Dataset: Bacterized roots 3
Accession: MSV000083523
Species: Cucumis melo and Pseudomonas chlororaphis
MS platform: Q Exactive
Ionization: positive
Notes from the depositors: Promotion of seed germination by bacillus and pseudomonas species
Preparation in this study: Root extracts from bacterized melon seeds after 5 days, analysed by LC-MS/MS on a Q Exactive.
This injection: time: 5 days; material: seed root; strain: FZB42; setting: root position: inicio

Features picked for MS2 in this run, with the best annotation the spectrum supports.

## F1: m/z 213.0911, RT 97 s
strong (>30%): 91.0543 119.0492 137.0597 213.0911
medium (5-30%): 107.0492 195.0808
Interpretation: Assigned ions: 137.0597 C8H9O2+, 119.0492 C8H7O+. Composition C14H13O2+; not identified further.

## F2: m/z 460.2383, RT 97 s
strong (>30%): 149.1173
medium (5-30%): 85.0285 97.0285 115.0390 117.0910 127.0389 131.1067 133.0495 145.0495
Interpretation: Assigned ions: 149.1173 C7H17O3+, 131.1067 C7H15O2+, 97.0285 C5H5O2+, 85.0285 C4H5O2+. Ion C18H38NO12+, likely [M+NH4]+ of C18H34O12; structure open.

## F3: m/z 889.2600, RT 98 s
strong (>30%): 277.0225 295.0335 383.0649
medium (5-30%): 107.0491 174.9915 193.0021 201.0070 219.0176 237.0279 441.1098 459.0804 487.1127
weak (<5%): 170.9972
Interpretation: No annotation.

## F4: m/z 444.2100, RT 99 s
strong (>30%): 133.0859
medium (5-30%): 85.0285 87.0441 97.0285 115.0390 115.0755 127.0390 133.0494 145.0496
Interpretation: Ion C17H34NO12+, likely [M+NH4]+ of C17H30O12; structure open. Likely class: Fatty Acyls.

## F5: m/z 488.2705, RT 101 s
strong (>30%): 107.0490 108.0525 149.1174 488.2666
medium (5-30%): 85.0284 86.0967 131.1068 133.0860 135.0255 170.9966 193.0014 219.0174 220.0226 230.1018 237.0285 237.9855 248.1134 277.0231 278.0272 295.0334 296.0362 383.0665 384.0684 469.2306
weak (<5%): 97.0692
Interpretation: Peaks explained: 149.1174 C7H17O3+, 131.1068 C7H15O2+, 107.0490 C7H7O+. Composition C20H42NO12+; not identified further.

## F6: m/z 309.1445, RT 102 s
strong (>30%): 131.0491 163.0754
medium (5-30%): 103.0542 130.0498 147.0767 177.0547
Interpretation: Peaks explained: 163.0754 C10H11O2+, 147.0767 C5H11N2O3+, 131.0491 C9H7O+, 130.0498 C5H8NO3+. Level 2: C15H20N2O5 | [M+H]+ | COc1cc(C=CCNC(CCC(N)=O)C(=O)O)ccc1O

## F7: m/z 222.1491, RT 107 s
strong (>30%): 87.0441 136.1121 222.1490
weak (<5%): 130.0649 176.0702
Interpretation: Main product ions: 136.1121 C9H14N+, 87.0441 C4H7O2+. Composition C13H20NO2+; not identified further.

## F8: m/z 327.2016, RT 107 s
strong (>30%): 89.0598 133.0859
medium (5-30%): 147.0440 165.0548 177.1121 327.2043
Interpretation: Peaks explained: 133.0859 C6H13O3+, 89.0598 C4H9O2+. Composition C14H31O8+; not identified further. Likely class: Organooxygen compounds.

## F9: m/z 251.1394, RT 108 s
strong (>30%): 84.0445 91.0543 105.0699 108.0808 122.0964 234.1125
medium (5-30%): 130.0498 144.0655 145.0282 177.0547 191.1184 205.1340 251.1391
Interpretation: Fragments: 105.0699 C8H9+, 91.0543 C7H7+. Ion C13H19N2O3+, likely [M+H]+ of C13H18N2O3; structure open. Likely class: Carboxylic acids and derivatives.
Structure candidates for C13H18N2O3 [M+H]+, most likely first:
2-amino-5-oxo-5-(2-phenylethylamino)pentanoic acid, NC(CCC(=O)NCCc1ccccc1)C(=O)O (in silico) 23%
not listed 77%

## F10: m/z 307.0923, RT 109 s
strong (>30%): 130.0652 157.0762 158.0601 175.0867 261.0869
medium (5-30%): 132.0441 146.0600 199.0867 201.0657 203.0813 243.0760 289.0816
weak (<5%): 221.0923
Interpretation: Ion C14H15N2O6+, likely [M+H]+ of C14H14N2O6; structure open.

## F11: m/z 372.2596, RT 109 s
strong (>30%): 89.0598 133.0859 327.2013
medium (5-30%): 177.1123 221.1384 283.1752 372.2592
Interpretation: Assigned ions: 327.2013 C14H31O8+, 177.1123 C8H17O4+, 133.0859 C6H13O3+, 89.0598 C4H9O2+. Ion C16H38NO8+, likely [M+NH4]+ of C16H34O8; structure open. Likely class: Organooxygen compounds.
Structure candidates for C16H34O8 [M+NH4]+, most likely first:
CCOCCOCCOCCOCCOCCOCCOCCO 20%
not listed 80%

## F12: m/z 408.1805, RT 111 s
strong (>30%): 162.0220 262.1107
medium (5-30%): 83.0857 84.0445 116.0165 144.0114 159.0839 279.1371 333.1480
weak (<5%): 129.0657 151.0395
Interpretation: Ion C16H30N3O7S+, likely [M+H]+ of C16H29N3O7S; structure open. Likely class: Carboxylic acids and derivatives.
Structure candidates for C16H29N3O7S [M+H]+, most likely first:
CCCC(CCO)SCC(NC(=O)CCC(N)C(=O)O)C(=O)NCC(=O)O 30%
not listed 70%

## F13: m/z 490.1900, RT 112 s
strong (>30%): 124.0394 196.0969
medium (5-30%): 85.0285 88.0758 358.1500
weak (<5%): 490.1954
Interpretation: Peaks explained: 196.0969 C10H14NO3+, 124.0394 C6H6NO2+. Composition C21H32NO12+; not identified further. Likely class: Pyridines and derivatives.

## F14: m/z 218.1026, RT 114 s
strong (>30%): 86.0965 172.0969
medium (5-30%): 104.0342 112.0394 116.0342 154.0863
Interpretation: Fragments: 172.0969 C8H14NO3+, 154.0863 C8H12NO2+, 116.0342 C4H6NO3+, 112.0394 C5H6NO2+, 104.0342 C3H6NO3+, 86.0965 C5H12N+. Ion C9H16NO5+, likely [M+H]+ of C9H15NO5; structure open. Likely class: Carboxylic acids and derivatives.
Structure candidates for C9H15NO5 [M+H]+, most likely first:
2-[(2-carboxyacetyl)amino]-4-methylpentanoic acid, CC(C)CC(NC(=O)CC(=O)O)C(=O)O (in silico) 20%
not listed 80%

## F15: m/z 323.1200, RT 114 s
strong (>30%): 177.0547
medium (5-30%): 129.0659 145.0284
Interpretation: Unassigned.

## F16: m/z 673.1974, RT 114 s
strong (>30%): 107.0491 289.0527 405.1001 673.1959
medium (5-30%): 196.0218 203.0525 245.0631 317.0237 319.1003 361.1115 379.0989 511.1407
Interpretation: Peaks explained: 405.1001 C14H22NaO12+, 289.0527 C9H14NaO9+. Ion C27H38NaO18+, likely [M+Na]+ of C27H38O18; structure open.

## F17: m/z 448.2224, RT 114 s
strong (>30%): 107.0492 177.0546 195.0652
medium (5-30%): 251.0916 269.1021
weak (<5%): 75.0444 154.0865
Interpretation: No confident match or formula.

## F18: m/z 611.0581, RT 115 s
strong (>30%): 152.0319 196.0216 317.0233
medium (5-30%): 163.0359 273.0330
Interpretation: No confident match or formula.

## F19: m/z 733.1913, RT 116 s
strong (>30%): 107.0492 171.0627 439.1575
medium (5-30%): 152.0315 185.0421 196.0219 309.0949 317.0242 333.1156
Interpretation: No annotation.

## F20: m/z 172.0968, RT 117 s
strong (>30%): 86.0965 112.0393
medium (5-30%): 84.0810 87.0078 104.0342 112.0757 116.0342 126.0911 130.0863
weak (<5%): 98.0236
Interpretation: Assigned ions: 112.0393 C5H6NO2+, 104.0342 C3H6NO3+, 86.0965 C5H12N+. Composition C8H14NO3+; not identified further. Possibly formed in the source.

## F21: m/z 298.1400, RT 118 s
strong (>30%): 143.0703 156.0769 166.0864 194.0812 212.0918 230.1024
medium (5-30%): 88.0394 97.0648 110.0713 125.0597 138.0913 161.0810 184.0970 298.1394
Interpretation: Fragment formulas: 230.1024 C10H16NO5+, 212.0918 C10H14NO4+, 194.0812 C10H12NO3+, 166.0864 C9H12NO2+, 156.0769 C6H10N3O2+, 143.0703 C7H11O3+. Level 4: C13H19N3O5 | [M+H]+.

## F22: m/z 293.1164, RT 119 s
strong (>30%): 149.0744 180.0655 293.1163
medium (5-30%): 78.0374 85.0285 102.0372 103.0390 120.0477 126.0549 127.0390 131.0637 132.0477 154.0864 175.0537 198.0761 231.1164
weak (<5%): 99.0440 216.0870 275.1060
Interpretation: Peaks explained: 180.0655 C9H10NO3+, 149.0744 C5H13N2OS+, 102.0372 C4H8NS+. Composition C11H21N2O5S+; not identified further.
